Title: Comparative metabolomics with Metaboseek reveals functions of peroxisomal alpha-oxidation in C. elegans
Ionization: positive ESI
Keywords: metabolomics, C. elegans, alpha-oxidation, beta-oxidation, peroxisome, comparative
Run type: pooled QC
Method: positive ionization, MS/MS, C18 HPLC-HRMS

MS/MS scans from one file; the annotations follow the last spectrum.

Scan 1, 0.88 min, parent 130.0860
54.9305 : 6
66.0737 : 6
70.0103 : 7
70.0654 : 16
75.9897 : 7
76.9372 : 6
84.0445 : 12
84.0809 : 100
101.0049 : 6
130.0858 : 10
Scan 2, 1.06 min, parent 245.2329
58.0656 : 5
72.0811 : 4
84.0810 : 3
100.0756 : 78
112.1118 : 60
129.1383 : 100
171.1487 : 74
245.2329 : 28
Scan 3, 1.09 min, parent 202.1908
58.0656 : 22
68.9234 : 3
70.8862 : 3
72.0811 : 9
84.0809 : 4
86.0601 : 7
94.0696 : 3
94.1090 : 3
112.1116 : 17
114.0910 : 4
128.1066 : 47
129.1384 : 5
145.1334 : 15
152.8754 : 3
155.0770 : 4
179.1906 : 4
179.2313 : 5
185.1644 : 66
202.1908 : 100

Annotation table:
1 (130.0860): C6H12NO2+; most likely C6H11NO2 as [M+H]+. No structure assigned. Likely class: Carboxylic acids and derivatives. Estimated probability 0.95.
Candidates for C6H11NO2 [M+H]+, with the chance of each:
Pipecolic acid, O=C(O)C1CCCCN1 (0.30)
other (0.70)
Peak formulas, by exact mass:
70.0654 C4H8N+ (loss of C2H4O2)
84.0445 C4H6NO+ (loss of C2H6O)
84.0809 C5H10N+ (loss of CH2O2)
130.0858 C6H12NO2+ (precursor)
2 (245.2329): N1-acetylspermine, C12H28N4O, [M+H]+, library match (level 2). SMILES CC(O)=NCCCNCCCCNCCCN.
Peak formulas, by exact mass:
58.0656 C3H8N+
72.0811 C4H10N+
84.0810 C5H10N+
100.0756 C5H10NO+ (piece *CCCN=C(C)O)
112.1118 C7H14N+
129.1383 C7H17N2+ (piece *CCCCNCCCN)
171.1487 C9H19N2O+ (piece *CCCCNCCCN=C(C)O)
245.2329 C12H29N4O+ (precursor)
3 (202.1908): C10H24N3O+; most likely C10H23N3O as [M+H]+. No structure assigned. Estimated probability 0.97.
Candidates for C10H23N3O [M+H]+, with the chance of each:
CCC(=O)NCCCCNCCCN (in silico) (0.07)
N-[4-(4-aminobutylamino)butyl]acetamide, CC(=O)NCCCCNCCCCN (0.06)
CC(=O)NCCCCCNCCCN (in silico) (0.05)
other (0.82)
Peak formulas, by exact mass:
58.0656 C3H8N+
72.0811 C4H10N+
84.0809 C5H10N+
86.0601 C4H8NO+
112.1116 C7H14N+ (loss of C3H10N2O)
114.0910 C6H12NO+ (loss of C4H12N2)
128.1066 C7H14NO+ (loss of C3H10N2)
129.1384 C7H17N2+ (loss of C3H7NO)
145.1334 C7H17N2O+ (loss of C3H7N)
185.1644 C10H21N2O+ (loss of NH3)
202.1908 C10H24N3O+ (precursor)
